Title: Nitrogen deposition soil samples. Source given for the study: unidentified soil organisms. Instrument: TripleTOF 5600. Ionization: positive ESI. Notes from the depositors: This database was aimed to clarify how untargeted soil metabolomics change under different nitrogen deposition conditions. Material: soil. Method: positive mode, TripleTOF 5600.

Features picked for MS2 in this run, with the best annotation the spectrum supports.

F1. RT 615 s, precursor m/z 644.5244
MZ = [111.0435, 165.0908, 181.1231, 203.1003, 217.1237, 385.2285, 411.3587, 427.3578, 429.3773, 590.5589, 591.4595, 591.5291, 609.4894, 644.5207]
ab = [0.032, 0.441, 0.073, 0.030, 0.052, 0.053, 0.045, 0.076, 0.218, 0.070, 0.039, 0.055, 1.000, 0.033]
Ion formula C40H70NO5+; adduct and structure open. Class: Prenol lipids.
Fragment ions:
m/z 644.5207 C40H70NO5+ (precursor)
m/z 609.4894 C40H65O4+ (loss of H2O + NH3)
m/z 427.3578 C29H47O2+
m/z 411.3587 C29H47O+
m/z 217.1237 C14H17O2+
m/z 181.1231 C11H17O2+
m/z 165.0908 C10H13O2+

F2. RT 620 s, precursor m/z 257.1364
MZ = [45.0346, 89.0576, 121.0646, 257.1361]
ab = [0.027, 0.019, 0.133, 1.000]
C11H22NaO5+; most likely C11H22O5 as [M+Na]+. No structure assigned. Class: Carboxylic acids and derivatives. This ion alone may not settle the call.
Fragment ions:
m/z 257.1361 C11H22NaO5+ (precursor)
m/z 121.0646 C8H9O+
m/z 45.0346 C2H5O+

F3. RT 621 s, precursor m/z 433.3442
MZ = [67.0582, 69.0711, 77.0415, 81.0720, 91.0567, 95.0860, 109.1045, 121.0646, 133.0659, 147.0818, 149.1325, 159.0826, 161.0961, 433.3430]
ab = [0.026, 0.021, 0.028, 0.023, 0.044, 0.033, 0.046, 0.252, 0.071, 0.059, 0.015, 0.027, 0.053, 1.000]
Ion formula C29H46NaO+; adduct and structure open. This ion alone may not settle the call.
Fragment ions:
m/z 433.3430 C29H46NaO+ (precursor)
m/z 161.0961 C11H13O+
m/z 149.1325 C11H17+
m/z 147.0818 C10H11O+
m/z 133.0659 C9H9O+
m/z 121.0646 C8H9O+
m/z 95.0860 C7H11+
m/z 69.0711 C5H9+

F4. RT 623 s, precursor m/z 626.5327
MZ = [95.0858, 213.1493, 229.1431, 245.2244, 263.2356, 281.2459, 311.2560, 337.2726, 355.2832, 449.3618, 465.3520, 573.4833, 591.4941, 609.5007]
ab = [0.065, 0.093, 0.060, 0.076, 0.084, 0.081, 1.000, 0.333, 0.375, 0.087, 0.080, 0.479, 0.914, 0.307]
Ion formula C37H72NO6+; adduct and structure open. Class: Glycerolipids.
Fragment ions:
m/z 591.4941 C37H67O5+ (loss of H2O + NH3)
m/z 573.4833 C37H65O4+ (loss of 2 H2O + NH3)
m/z 355.2832 C21H39O4+
m/z 337.2726 C21H37O3+
m/z 311.2560 C19H35O3+
m/z 281.2459 C18H33O2+
m/z 263.2356 C18H31O+
m/z 245.2244 C18H29+
m/z 229.1431 C12H21O4+
m/z 213.1493 C12H21O3+
m/z 95.0858 C7H11+

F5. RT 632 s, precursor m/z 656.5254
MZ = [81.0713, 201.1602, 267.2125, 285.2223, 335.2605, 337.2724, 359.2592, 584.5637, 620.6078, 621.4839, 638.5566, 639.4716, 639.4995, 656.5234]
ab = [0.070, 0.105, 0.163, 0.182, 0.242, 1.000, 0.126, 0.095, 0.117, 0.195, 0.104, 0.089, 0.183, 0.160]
Ion formula C41H70NO5+; adduct and structure open.
Fragment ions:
m/z 656.5234 C41H70NO5+ (precursor)
m/z 639.4995 C41H67O5+ (loss of NH3)
m/z 621.4839 C41H65O4+ (loss of H2O + NH3)
m/z 359.2592 C23H35O3+
m/z 337.2724 C21H37O3+
m/z 285.2223 C20H29O+
m/z 267.2125 C20H27+
m/z 81.0713 C6H9+
